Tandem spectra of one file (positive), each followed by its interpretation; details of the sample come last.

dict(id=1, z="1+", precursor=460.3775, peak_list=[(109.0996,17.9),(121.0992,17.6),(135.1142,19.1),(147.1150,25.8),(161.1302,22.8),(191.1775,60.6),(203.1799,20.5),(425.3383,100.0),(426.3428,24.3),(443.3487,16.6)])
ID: Ion formula C29H50NO3+; adduct and structure open. tR 650 s.

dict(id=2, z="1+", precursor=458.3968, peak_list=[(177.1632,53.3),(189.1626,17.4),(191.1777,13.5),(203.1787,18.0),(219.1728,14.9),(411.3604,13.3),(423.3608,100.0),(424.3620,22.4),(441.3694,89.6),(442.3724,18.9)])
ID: Likely formula C30H48O2 ([M+NH4]+, ion C30H52NO2+). tR 673 s.

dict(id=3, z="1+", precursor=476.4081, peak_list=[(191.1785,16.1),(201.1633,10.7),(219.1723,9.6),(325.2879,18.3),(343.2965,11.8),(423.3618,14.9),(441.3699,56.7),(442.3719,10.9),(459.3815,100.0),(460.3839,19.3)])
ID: Fragment formulas: 459.3815 C30H51O3+, 441.3699 C30H49O2+, 191.1785 C14H23+. Tentative composition C30H54NO3+. tR 675 s.

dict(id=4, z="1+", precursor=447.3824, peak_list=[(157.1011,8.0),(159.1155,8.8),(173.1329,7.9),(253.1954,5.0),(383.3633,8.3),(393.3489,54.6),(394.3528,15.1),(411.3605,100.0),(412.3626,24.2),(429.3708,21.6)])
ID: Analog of cholestan-6-oxo-3,5-diol (LMST01010126) (CC(C)CCCC(C)C1CCC2C3CC(=O)C4(O)CC(O)CCC4(C)C3CCC12C); mass difference +28.0313, +C2H4. Ion C29H51O3+, neutral C29H50O3. The formula is firmer than the structure. tR 659 s.

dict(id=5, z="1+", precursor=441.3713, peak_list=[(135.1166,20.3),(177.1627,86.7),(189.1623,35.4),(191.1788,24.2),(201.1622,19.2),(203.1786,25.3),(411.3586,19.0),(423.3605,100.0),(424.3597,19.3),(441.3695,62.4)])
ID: Main product ions: 423.3605 C30H47O+, 203.1786 C15H23+, 189.1623 C14H21+, 177.1627 C13H21+. Ion formula C30H49O2+; adduct and structure open. Co-elutes with scan 2, which gives this ion as a fragment: possibly formed in the source. tR 674 s.

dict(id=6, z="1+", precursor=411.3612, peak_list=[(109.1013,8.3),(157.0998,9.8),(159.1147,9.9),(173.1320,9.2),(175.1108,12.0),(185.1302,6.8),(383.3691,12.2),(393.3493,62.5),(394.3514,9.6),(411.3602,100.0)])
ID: Ion formula C29H47O+; adduct and structure open. tR 660 s.

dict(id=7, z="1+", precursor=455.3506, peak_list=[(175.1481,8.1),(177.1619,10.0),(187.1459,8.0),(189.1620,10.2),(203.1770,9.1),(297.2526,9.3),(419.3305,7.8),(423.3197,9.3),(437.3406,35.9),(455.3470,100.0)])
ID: Fragment formulas: 437.3406 C30H45O2+, 189.1620 C14H21+, 177.1619 C13H21+, 175.1481 C13H19+. Ion formula C30H47O3+; adduct and structure open. tR 648 s.
Possible structures for C30H46O3 [M+H]+ (probability): Elemonic acid, CC(C)=CCCC(C(=O)O)C1CCC2(C)C3=C(CCC12C)C1(C)CCC(=O)C(C)(C)C1CC3, p=18% | something else, p=82%

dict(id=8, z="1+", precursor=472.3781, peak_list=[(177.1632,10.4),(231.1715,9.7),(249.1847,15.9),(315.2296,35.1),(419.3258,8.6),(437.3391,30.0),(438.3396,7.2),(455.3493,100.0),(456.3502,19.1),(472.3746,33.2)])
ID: Assigned ions: 455.3493 C30H47O3+, 315.2296 C21H31O2+. Ion formula C30H50NO3+; adduct and structure open. tR 646 s.

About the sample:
Sample origin: Euphorbia myrsinites
Instrument: Maxis II q-TOF
Preparation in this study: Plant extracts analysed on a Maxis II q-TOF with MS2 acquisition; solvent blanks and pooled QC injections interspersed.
Dataset: Various plant parts
